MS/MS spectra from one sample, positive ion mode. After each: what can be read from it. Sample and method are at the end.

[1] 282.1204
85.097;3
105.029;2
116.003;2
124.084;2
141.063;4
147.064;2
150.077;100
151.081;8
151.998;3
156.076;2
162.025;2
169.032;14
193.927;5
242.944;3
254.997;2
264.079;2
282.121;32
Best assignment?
Ion formula C11H16N5O4+; adduct and structure open. Class: Purine nucleosides. Estimated probability 0.99. Retention time: 0.3 min.
Annotated peaks: 150.077: C6H8N5+; 282.121: C11H16N5O4+ (precursor)

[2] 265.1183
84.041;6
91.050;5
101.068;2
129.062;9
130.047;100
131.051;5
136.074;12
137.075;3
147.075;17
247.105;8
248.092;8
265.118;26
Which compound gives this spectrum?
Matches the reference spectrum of Phenylacetylglutamine. Formula C13H16N2O4, ion [M+H]+, structure NC(=O)CCC(NC(=O)Cc1ccccc1)C(=O)O. Class: Organic acids and derivatives / Carboxylic acids and derivatives. Retention time: 2.2 min.
Annotated peaks: 91.050: C2H7N2O2+; 136.074: C8H10NO+ from *NC(=O)Cc1ccccc1; 147.075: C5H11N2O3+ from *NC(CCC(N)=O)C(=O)O; 247.105: C13H15N2O3+ (loss of H2O); 248.092: C13H14NO4+ (loss of NH3); 265.118: C13H17N2O4+ (precursor)

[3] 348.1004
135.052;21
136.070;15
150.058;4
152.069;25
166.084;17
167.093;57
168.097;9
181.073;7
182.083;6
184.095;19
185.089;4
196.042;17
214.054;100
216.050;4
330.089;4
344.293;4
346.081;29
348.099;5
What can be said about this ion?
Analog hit: 5-hydroxyomeprazole | COc1ccc2[nH]c(S(=O)Cc3ncc(CO)c(OC)c3C)nc2c1 | [M+H]+ | delta -14.0157 | -CH2. So [M+H]+ of C16H17N3O4S. Likely change: one CH2 fewer (demethylated form or lower homolog). The scaffold is a hypothesis. Retention time: 2.2 min.
Annotated peaks: 136.070: C3H10N3O3+; 150.058: C5H12NO2S+; 152.069: C8H10NO2+; 166.084: C9H12NO2+; 184.095: C9H14NO3+; 196.042: C9H10NO2S+; 214.054: C9H12NO3S+; 330.089: C16H16N3O3S+ (loss of H2O); 348.099: C16H18N3O4S+ (precursor)

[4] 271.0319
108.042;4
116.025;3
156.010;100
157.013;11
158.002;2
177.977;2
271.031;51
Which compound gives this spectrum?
C9H10N4O2S2, seen as [M+H]+. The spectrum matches sulfamethizole, c1cc(S(=O)(=O)Nc2nnc(C)s2)ccc1N (MSI level 2). Class: Benzene and substituted derivatives. Retention time: 2.4 min.
Annotated peaks: 156.010: C6H6NO2S+ from *S(=O)(=O)c1ccc(N)cc1; 158.002: C4H4N3O2S+; 271.031: C9H11N4O2S2+ (precursor)

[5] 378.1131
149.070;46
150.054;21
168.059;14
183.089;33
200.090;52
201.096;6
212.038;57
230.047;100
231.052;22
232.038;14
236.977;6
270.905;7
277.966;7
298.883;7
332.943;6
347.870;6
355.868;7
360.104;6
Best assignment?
Level 3: related to the [M+H]+ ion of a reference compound, COc1ccc2[nH]c(S(=O)Cc3ncc(C(=O)O)c(OC)c3C)nc2c1, with +H2 (+2.0157 Da). Formula C17H19N3O5S, [M+H]+. The link is tentative. Retention time: 2.5 min.
Annotated peaks: 149.070: C8H9N2O+; 150.054: C8H8NO2+; 168.059: C7H10N3S+; 183.089: C12H11N2+; 200.090: C9H14NO4+; 212.038: C9H10NO3S+; 230.047: C9H12NO4S+

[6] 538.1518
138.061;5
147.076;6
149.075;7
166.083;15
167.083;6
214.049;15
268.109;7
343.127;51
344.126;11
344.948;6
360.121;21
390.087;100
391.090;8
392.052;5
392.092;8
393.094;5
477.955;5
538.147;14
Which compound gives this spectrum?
Level 3: C23H27N3O10S | [M+H]+ | O(C)c1c(COC2OC(C(=O)O)C(O)C(O)C2O)cnc(CS(=O)c2nc3cc(OC)ccc3[nH]2)c1C or isomer. Retention time: 2.5 min.
Annotated peaks: 149.075: C5H13N2OS+; 538.147: C23H28N3O10S+ (precursor)

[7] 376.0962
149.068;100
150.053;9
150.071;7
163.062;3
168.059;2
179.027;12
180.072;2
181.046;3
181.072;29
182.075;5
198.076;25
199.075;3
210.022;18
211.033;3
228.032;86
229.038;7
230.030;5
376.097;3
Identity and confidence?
Level 2: C17H17N3O5S | [M+H]+ | COc1ccc2[nH]c(S(=O)Cc3ncc(C(=O)O)c(OC)c3C)nc2c1. Retention time: 2.6 min.
Annotated peaks: 150.053: C8H8NO2+; 168.059: C7H10N3S+; 179.027: C8H7N2OS+; 198.076: C9H12NO4+; 210.022: C9H8NO3S+; 228.032: C9H10NO4S+ from *S(=O)Cc1ncc(C(=O)O)c(OC)c1C; 376.097: C17H18N3O5S+ (precursor)

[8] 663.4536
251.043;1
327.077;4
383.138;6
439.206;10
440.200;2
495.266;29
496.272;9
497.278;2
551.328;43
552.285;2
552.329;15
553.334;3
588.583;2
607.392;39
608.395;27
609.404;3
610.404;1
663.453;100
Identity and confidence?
[M+H]+, C42H63O4P, CC(C)(C)c1ccc(OP(=O)(Oc2ccc(C(C)(C)C)cc2C(C)(C)C)Oc2ccc(C(C)(C)C)cc2C(C)(C)C)c(C(C)(C)C)c1, Tris(2,4-di-tert-butylphenyl)phosphate [level 2]. (Organic acids and derivatives / Organic phosphoric acids and derivatives). Retention time: 6.3 min.
Annotated peaks: 383.138: C22H24O4P+; 495.266: C30H40O4P+; 551.328: C34H48O4P+; 607.392: C38H56O4P+ (loss of C4H8); 609.404: C38H58O4P+ (loss of C4H6); 663.453: C42H64O4P+ (precursor)

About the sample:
Organism or sample type: Homo sapiens
Acquired on: maXis
Run details: clinical group: healthy; material: urine
Project: DrugMetabolism
Keywords: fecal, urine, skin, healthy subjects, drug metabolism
